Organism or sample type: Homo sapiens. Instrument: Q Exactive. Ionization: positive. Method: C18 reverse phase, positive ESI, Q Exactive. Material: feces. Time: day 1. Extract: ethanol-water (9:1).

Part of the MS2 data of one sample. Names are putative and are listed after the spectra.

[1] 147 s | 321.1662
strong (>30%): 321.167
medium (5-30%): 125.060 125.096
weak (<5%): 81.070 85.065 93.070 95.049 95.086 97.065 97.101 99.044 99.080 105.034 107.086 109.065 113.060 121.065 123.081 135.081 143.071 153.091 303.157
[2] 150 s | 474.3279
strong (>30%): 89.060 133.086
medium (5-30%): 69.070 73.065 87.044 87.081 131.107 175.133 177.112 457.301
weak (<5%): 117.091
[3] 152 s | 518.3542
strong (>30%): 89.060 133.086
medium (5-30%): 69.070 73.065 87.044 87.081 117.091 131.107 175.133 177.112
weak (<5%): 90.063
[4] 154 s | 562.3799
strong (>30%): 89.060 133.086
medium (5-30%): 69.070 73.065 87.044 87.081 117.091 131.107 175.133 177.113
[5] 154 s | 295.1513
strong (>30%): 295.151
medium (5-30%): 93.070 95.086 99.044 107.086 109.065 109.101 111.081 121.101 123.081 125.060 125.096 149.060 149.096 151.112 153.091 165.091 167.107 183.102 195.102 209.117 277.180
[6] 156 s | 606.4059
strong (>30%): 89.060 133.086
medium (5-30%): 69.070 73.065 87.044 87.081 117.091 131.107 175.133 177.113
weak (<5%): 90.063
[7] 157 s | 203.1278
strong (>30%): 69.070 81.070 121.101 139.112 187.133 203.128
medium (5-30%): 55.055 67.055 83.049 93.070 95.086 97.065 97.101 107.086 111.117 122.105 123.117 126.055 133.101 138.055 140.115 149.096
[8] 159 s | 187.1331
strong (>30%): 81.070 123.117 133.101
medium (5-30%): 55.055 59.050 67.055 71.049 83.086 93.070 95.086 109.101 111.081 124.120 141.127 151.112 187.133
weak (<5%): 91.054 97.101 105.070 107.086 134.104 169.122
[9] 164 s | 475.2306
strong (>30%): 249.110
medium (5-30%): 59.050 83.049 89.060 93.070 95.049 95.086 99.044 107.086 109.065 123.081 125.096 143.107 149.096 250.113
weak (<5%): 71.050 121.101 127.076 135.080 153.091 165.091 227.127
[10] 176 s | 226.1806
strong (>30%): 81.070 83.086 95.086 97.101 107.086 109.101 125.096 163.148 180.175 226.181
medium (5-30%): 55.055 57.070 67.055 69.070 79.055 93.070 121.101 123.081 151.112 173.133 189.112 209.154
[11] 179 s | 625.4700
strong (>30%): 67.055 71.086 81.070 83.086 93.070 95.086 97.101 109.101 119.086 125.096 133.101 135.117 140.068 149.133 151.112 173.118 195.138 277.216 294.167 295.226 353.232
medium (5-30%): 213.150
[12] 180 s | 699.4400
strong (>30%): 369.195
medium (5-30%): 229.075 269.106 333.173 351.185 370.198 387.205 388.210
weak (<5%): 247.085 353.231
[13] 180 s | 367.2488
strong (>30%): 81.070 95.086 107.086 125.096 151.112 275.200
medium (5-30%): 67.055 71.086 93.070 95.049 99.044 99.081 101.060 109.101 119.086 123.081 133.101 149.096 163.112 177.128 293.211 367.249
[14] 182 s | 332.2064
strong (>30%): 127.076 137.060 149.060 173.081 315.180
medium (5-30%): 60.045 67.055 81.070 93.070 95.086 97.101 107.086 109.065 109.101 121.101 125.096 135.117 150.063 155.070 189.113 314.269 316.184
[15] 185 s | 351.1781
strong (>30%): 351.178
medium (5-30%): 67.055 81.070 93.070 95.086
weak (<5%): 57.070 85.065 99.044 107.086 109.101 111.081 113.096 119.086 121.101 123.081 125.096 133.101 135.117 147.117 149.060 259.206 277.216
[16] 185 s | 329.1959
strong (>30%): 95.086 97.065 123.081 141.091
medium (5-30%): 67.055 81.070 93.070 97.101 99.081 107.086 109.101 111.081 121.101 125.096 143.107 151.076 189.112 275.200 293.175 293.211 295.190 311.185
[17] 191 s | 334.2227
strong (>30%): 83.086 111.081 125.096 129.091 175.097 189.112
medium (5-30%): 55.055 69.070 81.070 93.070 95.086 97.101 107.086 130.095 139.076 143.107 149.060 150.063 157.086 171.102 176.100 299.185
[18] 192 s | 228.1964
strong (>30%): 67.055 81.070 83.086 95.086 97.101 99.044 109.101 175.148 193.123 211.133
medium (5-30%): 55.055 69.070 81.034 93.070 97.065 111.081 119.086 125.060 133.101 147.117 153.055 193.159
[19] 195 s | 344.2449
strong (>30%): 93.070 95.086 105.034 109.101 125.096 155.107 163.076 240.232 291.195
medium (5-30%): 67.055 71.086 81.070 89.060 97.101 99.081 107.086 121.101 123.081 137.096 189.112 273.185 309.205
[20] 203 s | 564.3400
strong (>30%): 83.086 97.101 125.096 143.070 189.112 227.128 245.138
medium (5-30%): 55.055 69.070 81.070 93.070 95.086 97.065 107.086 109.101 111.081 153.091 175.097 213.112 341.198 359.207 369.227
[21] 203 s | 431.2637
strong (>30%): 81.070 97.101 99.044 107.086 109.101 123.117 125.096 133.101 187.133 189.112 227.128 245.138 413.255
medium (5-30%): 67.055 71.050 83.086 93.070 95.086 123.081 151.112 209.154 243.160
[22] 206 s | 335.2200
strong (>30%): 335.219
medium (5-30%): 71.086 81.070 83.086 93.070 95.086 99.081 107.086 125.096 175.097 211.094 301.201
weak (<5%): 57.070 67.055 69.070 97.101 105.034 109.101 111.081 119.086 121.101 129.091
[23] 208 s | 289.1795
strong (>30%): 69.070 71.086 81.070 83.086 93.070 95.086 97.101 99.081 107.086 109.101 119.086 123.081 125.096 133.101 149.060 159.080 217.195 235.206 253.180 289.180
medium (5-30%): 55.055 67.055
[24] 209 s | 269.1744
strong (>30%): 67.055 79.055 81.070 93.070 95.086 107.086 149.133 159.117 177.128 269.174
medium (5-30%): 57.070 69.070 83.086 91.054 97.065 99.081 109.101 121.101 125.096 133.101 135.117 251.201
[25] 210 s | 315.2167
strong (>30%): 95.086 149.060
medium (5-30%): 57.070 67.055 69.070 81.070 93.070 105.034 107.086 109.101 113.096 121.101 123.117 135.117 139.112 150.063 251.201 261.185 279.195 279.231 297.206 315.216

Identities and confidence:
1 (321.1662): Level 4: C13H25N2O7+.
2 (474.3279): Level 3: related to the [M+NH4]+ ion of undecaethylene glycol, OCCOCCOCCOCCOCCOCCOCCOCCOCCOCCOCCO, with -CH2O2 (-46.0055 Da). So [M+NH4]+ of C21H44O10. The scaffold is a hypothesis.
3 (518.3542): C23H52NO11+; most likely C23H48O11 as [M+NH4]+. No structure assigned. Likely class: Organooxygen compounds.
Chance of each structure for C23H48O11 [M+NH4]+: CCCOCCOCCOCCOCCOCCOCCOCCOCCOCCOCCO 22% | CC(C)OCCOCCOCCOCCOCCOCCOCCOCCOCCOCCO 18% | none of these 60%
4 (562.3799): Fragments: 177.113 C8H17O4+, 175.133 C9H19O3+, 133.086 C6H13O3+, 131.107 C7H15O2+, 89.060 C4H9O2+, 87.081 C5H11O+. C25H56NO12+; most likely C25H52O12 as [M+NH4]+. No structure assigned. Confidence 0.98.
Chance of each structure for C25H52O12 [M+NH4]+: CCCOCCOCCOCCOCCOCCOCCOCCOCCOCCOCCOCCO 43% | CC(C)OCCOCCOCCOCCOCCOCCOCCOCCOCCOCCOCCO 24% | none of these 33%
5 (295.1513): The ion is C14H24NaO5+. Another ion of the same compound would help confirm this. Confidence 0.96.
6 (606.4059): C27H60NO13+; most likely C27H56O13 as [M+NH4]+. No structure assigned.
Chance of each structure for C27H56O13 [M+NH4]+: CCCOCCOCCOCCOCCOCCOCCOCCOCCOCCOCCOCCOCCO 28% | CC(C)OCCOCCOCCOCCOCCOCCOCCOCCOCCOCCOCCOCCO 24% | none of these 48%
7 (203.1278): C10H19O4+; most likely C10H18O4 as [M+H]+. No structure assigned. Likely class: Fatty Acyls.
Chance of each structure for C10H18O4 [M+H]+: Sebacic acid, O=C(O)CCCCCCCCC(=O)O 50% | none of these 50%
8 (187.1331): Assigned ions: 123.117 C9H15+, 81.070 C6H9+. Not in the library, but it fragments like 3-hydroxy-8-undecenoic acid (CCC=CCCCCC(O)CC(=O)O) offset by -14.0157 = -CH2. Formula C10H18O3, [M+H]+. The formula is firmer than the structure. Co-elutes with 7, which gives this ion as a fragment: possibly formed in the source.
9 (475.2306): Peaks explained: 249.110 C12H18NaO4+, 125.096 C8H13O+. The ion is C24H36NaO8+. Confidence 0.95.
10 (226.1806): Peaks explained: 180.175 C12H22N+, 125.096 C8H13O+. The ion is C13H24NO2+. Confidence 0.96.
11 (625.4700): Fragment formulas: 295.226 C18H31O3+, 277.216 C18H29O2+, 195.138 C12H19O2+, 81.070 C6H9+. The ion is C36H65O8+. Confidence 0.96.
12 (699.4400): Unassigned.
13 (367.2488): Peaks explained: 275.200 C18H27O2+, 125.096 C8H13O+. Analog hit: FA 18:2;O3 | [M+H-H2O]+ | delta +56.0262 | +C3H4O. That gives C21H35O5+. The link is tentative.
14 (332.2064): Fragments: 173.081 C8H13O4+, 149.060 C9H9O2+, 137.060 C8H9O2+. The ion is C16H30NO6+. Confidence 0.98.
15 (351.1781): C17H28NaO6+; most likely C17H28O6 as [M+Na]+. No structure assigned. Another ion of the same compound would help confirm this.
16 (329.1959): Assigned ions: 141.091 C8H13O2+, 123.081 C8H11O+, 97.065 C6H9O+. Best ion formula, uncertain: C17H29O6+. Confidence 0.87.
17 (334.2227): Fragment formulas: 175.097 C8H15O4+, 129.091 C7H13O2+, 83.086 C6H11+. C16H32NO6+; most likely C16H28O6 as [M+NH4]+. No structure assigned. Confidence 0.99.
18 (228.1964): Fragments: 175.148 C13H19+, 109.101 C8H13+, 95.086 C7H11+. The ion is C13H26NO2+. Confidence 1.00.
19 (344.2449): Peaks explained: 291.195 C18H27O3+, 240.232 C15H30NO+, 163.076 C10H11O2+, 125.096 C8H13O+, 109.101 C8H13+, 95.086 C7H11+. The ion is C18H34NO5+. Confidence 0.98.
20 (564.3400): C27H50NO11+; most likely C27H46O11 as [M+NH4]+. No structure assigned.
21 (431.2637): Best ion formula, uncertain: C22H39O8+. Another ion of the same compound would help confirm this. Confidence 0.80.
22 (335.2200): No confident match or formula.
23 (289.1795): Peaks explained: 149.060 C9H9O2+, 95.086 C7H11+. The ion is C18H25O3+. Confidence 1.00.
24 (269.1744): Fragment formulas: 93.070 C7H9+, 81.070 C6H9+. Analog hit: Dodecanedioic acid | O=C(O)CCCCCCCCCCC(=O)O | [M+H-H2O]+ | delta +56.0262 | +C3H4O. That gives C15H25O4+. Treat the relationship as a lead only.
25 (315.2167): Fragments: 279.195 C17H27O3+, 149.060 C9H9O2+, 121.101 C9H13+, 109.101 C8H13+, 95.086 C7H11+, 81.070 C6H9+. C17H31O5+; most likely C17H30O5 as [M+H]+. No structure assigned. Confidence 0.82.
